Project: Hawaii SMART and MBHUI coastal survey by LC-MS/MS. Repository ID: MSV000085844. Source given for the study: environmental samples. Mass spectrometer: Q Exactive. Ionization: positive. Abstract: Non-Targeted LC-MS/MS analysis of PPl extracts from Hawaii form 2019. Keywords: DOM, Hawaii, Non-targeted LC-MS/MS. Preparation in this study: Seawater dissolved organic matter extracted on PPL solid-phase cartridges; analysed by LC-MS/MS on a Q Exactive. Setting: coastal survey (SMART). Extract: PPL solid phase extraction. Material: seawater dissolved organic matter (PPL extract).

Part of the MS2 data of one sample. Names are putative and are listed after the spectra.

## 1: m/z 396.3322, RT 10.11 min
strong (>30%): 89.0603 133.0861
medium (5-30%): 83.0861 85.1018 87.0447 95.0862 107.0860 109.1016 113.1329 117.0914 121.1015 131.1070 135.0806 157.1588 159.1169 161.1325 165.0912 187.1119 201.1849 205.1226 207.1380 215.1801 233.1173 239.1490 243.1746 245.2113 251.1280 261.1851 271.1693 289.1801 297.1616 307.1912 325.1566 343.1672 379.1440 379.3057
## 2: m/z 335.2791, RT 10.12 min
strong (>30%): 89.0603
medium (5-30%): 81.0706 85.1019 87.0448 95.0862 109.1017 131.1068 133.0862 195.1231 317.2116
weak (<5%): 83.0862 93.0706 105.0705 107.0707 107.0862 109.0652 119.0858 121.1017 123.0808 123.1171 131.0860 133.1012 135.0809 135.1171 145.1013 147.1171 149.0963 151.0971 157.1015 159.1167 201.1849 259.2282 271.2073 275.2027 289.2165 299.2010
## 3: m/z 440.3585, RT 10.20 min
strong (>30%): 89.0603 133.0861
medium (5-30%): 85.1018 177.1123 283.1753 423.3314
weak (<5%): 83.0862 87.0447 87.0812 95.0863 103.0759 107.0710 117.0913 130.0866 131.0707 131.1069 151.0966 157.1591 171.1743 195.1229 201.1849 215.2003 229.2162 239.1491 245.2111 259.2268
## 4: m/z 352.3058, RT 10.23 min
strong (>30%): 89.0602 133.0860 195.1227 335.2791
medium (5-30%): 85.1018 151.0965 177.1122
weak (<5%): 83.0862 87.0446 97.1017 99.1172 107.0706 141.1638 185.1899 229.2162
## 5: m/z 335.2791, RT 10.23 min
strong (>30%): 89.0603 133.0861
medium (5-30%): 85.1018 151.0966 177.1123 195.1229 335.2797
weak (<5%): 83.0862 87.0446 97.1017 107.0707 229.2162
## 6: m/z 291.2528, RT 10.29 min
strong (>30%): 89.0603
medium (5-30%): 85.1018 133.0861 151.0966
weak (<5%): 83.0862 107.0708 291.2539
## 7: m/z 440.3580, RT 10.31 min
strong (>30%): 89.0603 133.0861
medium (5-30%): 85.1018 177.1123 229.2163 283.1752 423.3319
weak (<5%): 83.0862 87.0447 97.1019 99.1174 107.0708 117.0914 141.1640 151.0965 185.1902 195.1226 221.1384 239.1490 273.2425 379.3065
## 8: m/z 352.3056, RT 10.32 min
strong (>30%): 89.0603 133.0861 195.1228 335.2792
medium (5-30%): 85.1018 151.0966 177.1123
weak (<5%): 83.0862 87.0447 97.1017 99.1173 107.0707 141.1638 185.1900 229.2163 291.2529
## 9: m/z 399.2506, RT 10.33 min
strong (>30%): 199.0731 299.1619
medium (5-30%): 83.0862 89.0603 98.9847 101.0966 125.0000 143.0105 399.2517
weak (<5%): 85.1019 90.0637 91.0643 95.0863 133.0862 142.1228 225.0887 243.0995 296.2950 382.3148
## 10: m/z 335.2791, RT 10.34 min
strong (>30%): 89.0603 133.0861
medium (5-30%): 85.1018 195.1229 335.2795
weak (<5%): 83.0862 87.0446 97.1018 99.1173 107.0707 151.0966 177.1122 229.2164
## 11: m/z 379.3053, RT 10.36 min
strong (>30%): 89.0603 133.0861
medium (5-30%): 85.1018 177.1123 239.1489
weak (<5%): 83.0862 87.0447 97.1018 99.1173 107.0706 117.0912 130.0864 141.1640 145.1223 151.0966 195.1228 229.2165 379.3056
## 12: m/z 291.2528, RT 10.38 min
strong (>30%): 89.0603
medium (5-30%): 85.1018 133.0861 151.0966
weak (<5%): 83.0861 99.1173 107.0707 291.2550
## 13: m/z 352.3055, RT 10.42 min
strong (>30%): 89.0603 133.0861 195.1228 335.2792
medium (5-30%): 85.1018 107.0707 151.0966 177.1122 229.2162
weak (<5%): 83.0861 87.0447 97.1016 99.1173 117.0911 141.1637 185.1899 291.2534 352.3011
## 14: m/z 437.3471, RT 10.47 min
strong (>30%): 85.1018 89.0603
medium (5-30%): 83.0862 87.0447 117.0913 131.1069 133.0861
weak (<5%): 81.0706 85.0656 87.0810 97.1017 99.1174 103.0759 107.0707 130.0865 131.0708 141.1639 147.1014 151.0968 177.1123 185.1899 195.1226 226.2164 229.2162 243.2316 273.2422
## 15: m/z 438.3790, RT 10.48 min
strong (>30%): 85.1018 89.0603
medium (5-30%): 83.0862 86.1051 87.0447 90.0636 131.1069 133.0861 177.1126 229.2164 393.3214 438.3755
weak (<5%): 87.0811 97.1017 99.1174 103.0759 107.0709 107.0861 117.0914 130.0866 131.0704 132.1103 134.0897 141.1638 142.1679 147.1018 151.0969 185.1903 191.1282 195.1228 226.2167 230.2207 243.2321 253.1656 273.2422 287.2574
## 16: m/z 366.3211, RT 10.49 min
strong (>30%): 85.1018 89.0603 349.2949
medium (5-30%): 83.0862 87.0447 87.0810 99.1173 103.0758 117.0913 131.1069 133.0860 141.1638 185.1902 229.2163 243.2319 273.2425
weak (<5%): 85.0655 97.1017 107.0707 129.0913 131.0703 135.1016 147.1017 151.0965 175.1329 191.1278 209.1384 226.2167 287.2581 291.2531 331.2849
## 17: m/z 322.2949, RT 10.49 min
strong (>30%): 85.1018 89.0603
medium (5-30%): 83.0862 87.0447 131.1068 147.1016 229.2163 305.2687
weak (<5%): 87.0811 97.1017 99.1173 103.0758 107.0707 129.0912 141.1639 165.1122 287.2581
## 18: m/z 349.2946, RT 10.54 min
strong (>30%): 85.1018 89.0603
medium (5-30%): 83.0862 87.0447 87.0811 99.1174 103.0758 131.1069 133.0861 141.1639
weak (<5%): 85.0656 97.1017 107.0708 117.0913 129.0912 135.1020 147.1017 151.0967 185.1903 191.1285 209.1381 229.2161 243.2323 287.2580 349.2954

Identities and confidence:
1 (396.3322): Ion C20H46NO6+, likely [M+NH4]+ of C20H42O6; structure open. Likely class: Organooxygen compounds. (p = 0.99).
Annotated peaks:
83.0861 C6H11+
85.1018 C6H13+
87.0447 C4H7O2+
89.0603 C4H9O2+
95.0862 C7H11+
107.0860 C8H11+
109.1016 C8H13+
113.1329 C8H17+
117.0914 C6H13O2+
121.1015 C9H13+
131.1070 C7H15O2+
133.0861 C6H13O3+
135.0806 C9H11O+
157.1588 C10H21O+
159.1169 C12H15+
161.1325 C12H17+
165.0912 C10H13O2+
201.1849 C12H25O2+
207.1380 C13H19O2+
215.1801 C16H23+
239.1490 C10H23O6+
379.3057 C20H43O6+ (NH3 lost)
Ranked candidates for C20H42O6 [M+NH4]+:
2-[2-[2-[2-(2-decoxyethoxy)ethoxy]ethoxy]ethoxy]ethanol, CCCCCCCCCCOCCOCCOCCOCCOCCO: 12%
CCCCCCCCOCCOCCOCCOCCOCCOCC: 5%
not listed: 83%
2 (335.2791): Ion C18H39O5+, likely [M+H]+ of C18H38O5; structure open. Likely class: Organooxygen compounds. (p = 0.94).
Annotated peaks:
81.0706 C6H9+
83.0862 C6H11+
85.1019 C6H13+
87.0448 C4H7O2+
93.0706 C7H9+
95.0862 C7H11+
107.0707 C4H11O3+
107.0862 C8H11+
109.1017 C8H13+
119.0858 C9H11+
121.1017 C9H13+
123.0808 C8H11O+
131.1068 C7H15O2+
133.1012 C10H13+
159.1167 C12H15+
195.1231 C8H19O5+
201.1849 C12H25O2+
Ranked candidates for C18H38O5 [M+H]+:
2-[2-[2-(2-decoxyethoxy)ethoxy]ethoxy]ethanol, CCCCCCCCCCOCCOCCOCCOCCO: 30%
2-[2-[2-[2-(3-methylnonoxy)ethoxy]ethoxy]ethoxy]ethanol, CCCCCCC(C)CCOCCOCCOCCOCCO: 7%
2-[2-[2-[2-(8-methylnonoxy)ethoxy]ethoxy]ethoxy]ethanol, CC(C)CCCCCCCOCCOCCOCCOCCO: 6%
2-[2-[2-[2-(7-methylnonoxy)ethoxy]ethoxy]ethoxy]ethanol, CCC(C)CCCCCCOCCOCCOCCOCCO: 3%
not listed: 54%
3 (440.3585): Ion C22H50NO7+, likely [M+NH4]+ of C22H46O7; structure open. Likely class: Organooxygen compounds.
Annotated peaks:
85.1018 C6H13+
89.0603 C4H9O2+
133.0861 C6H13O3+
177.1123 C8H17O4+
201.1849 C12H25O2+
283.1753 C12H27O7+
423.3314 C22H47O7+ (NH3 lost)
Ranked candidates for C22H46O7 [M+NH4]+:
CCCCCCCCCCOCCOCCOCCOCCOCCOCCO: 44%
CC(C)CCCCCCCOCCOCCOCCOCCOCCOCCO: 5%
not listed: 51%
4 (352.3058): Ion C18H42NO5+, likely [M+NH4]+ of C18H38O5; structure open. Likely class: Organooxygen compounds. (p = 0.99).
Annotated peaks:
85.1018 C6H13+
107.0706 C4H11O3+
151.0965 C6H15O4+
195.1227 C8H19O5+
335.2791 C18H39O5+ (NH3 lost)
Ranked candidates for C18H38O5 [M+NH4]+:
2-[2-[2-(2-decoxyethoxy)ethoxy]ethoxy]ethanol, CCCCCCCCCCOCCOCCOCCOCCO: 37%
2-[2-[2-[2-(8-methylnonoxy)ethoxy]ethoxy]ethoxy]ethanol, CC(C)CCCCCCCOCCOCCOCCOCCO: 5%
not listed: 58%
5 (335.2791): Composition C18H39O5+; not identified further. Likely class: Organooxygen compounds. (p = 1.00).
Annotated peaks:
85.1018 C6H13+
107.0707 C4H11O3+
151.0966 C6H15O4+
195.1229 C8H19O5+
335.2797 precursor
6 (291.2528): Composition C16H35O4+; not identified further. (p = 1.00).
Annotated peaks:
85.1018 C6H13+
151.0966 C6H15O4+
291.2539 precursor
7 (440.3580): Ion C22H50NO7+, likely [M+NH4]+ of C22H46O7; structure open. Likely class: Organooxygen compounds. (p = 1.00).
Annotated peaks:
85.1018 C6H13+
89.0603 C4H9O2+
133.0861 C6H13O3+
177.1123 C8H17O4+
229.2163 C14H29O2+
283.1752 C12H27O7+
423.3319 C22H47O7+ (NH3 lost)
Ranked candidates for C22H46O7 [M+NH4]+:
CCCCCCCCCCOCCOCCOCCOCCOCCOCCO: 45%
CC(C)CCCCCCCOCCOCCOCCOCCOCCOCCO: 6%
not listed: 49%
8 (352.3056): Ion C18H42NO5+, likely [M+NH4]+ of C18H38O5; structure open. Likely class: Organooxygen compounds. (p = 0.99).
Annotated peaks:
85.1018 C6H13+
107.0707 C4H11O3+
151.0966 C6H15O4+
195.1228 C8H19O5+
335.2792 C18H39O5+ (NH3 lost)
Ranked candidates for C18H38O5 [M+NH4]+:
2-[2-[2-(2-decoxyethoxy)ethoxy]ethoxy]ethanol, CCCCCCCCCCOCCOCCOCCOCCO: 37%
2-[2-[2-[2-(8-methylnonoxy)ethoxy]ethoxy]ethoxy]ethanol, CC(C)CCCCCCCOCCOCCOCCOCCO: 5%
not listed: 58%
9 (399.2506): [M+H]+, C18H39O7P, CCCCOCCOP(=O)(OCCOCCCC)OCCOCCCC, Tri(butoxyethyl)phosphate [level 2]. Class: Organic acids and derivatives / Organic phosphoric acids and derivatives.
Annotated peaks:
83.0862 C6H11+
98.9847 H4O4P+
101.0966 C6H13O+ from *CCOCCCC
125.0000 C2H6O4P+
143.0105 C2H8O5P+
199.0731 C6H16O5P+
225.0887 C8H18O5P+
243.0995 C8H20O6P+
299.1619 C12H28O6P+ from *OP(=O)(OCCOCCCC)OCCOCCCC
399.2517 precursor
10 (335.2791): Composition C18H39O5+; not identified further. Likely class: Organooxygen compounds.
Annotated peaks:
85.1018 C6H13+
151.0966 C6H15O4+
195.1229 C8H19O5+
335.2795 precursor
11 (379.3053): Composition C20H43O6+; not identified further. Likely class: Organooxygen compounds.
Annotated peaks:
85.1018 C6H13+
89.0603 C4H9O2+
133.0861 C6H13O3+
177.1123 C8H17O4+
239.1489 C10H23O6+
379.3056 precursor
12 (291.2528): Composition C16H35O4+; not identified further. Likely class: Organooxygen compounds.
Annotated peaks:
85.1018 C6H13+
151.0966 C6H15O4+
291.2550 precursor
13 (352.3055): Ion C18H42NO5+, likely [M+NH4]+ of C18H38O5; structure open. Likely class: Organooxygen compounds.
Annotated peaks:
85.1018 C6H13+
107.0707 C4H11O3+
151.0966 C6H15O4+
195.1228 C8H19O5+
335.2792 C18H39O5+ (NH3 lost)
Ranked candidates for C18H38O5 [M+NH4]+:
2-[2-[2-(2-decoxyethoxy)ethoxy]ethoxy]ethanol, CCCCCCCCCCOCCOCCOCCOCCO: 37%
2-[2-[2-[2-(8-methylnonoxy)ethoxy]ethoxy]ethoxy]ethanol, CC(C)CCCCCCCOCCOCCOCCOCCO: 5%
not listed: 58%
14 (437.3471): Composition C23H49O7+; not identified further. Likely class: Organooxygen compounds.
Annotated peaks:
83.0862 C6H11+
85.1018 C6H13+
87.0447 C4H7O2+
87.0810 C5H11O+
89.0603 C4H9O2+
117.0913 C6H13O2+
131.1069 C7H15O2+
133.0861 C6H13O3+
141.1639 C10H21+
177.1123 C8H17O4+
229.2162 C14H29O2+
15 (438.3790): Ion C23H52NO6+, likely [M+NH4]+ of C23H48O6; structure open. Likely class: Organooxygen compounds. (p = 0.97).
Annotated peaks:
83.0862 C6H11+
85.1018 C6H13+
87.0447 C4H7O2+
99.1174 C7H15+
103.0759 C5H11O2+
117.0914 C6H13O2+
131.1069 C7H15O2+
141.1638 C10H21+
229.2164 C14H29O2+
393.3214 C21H45O6+ (C2H7N lost)
438.3755 precursor
16 (366.3211): Ion C19H44NO5+, likely [M+NH4]+ of C19H40O5; structure open. Likely class: Organooxygen compounds.
Annotated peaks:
83.0862 C6H11+
85.1018 C6H13+
87.0447 C4H7O2+
87.0810 C5H11O+
99.1173 C7H15+
103.0758 C5H11O2+
117.0913 C6H13O2+
131.1069 C7H15O2+
141.1638 C10H21+
147.1017 C7H15O3+
185.1902 C12H25O+
209.1384 C9H21O5+
273.2425 C16H33O3+ (C3H11NO2 lost)
349.2949 C19H41O5+ (NH3 lost)
17 (322.2949): Ion C17H40NO4+, likely [M+NH4]+ of C17H36O4; structure open. Likely class: Organooxygen compounds.
Annotated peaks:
83.0862 C6H11+
85.1018 C6H13+
87.0447 C4H7O2+
131.1068 C7H15O2+
147.1016 C7H15O3+
229.2163 C14H29O2+ (C3H11NO2 lost)
287.2581 C17H35O3+ (H2O + NH3 lost)
305.2687 C17H37O4+ (NH3 lost)
Ranked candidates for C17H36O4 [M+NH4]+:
CCCCCCCCCCOCCOCCOCC(C)O (in silico): 16%
not listed: 84%
18 (349.2946): Composition C19H41O5+; not identified further. Likely class: Organooxygen compounds. (p = 1.00).
Annotated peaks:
83.0862 C6H11+
85.1018 C6H13+
87.0447 C4H7O2+
87.0811 C5H11O+
97.1017 C7H13+
99.1174 C7H15+
103.0758 C5H11O2+
131.1069 C7H15O2+
141.1639 C10H21+
151.0967 C6H15O4+
349.2954 precursor
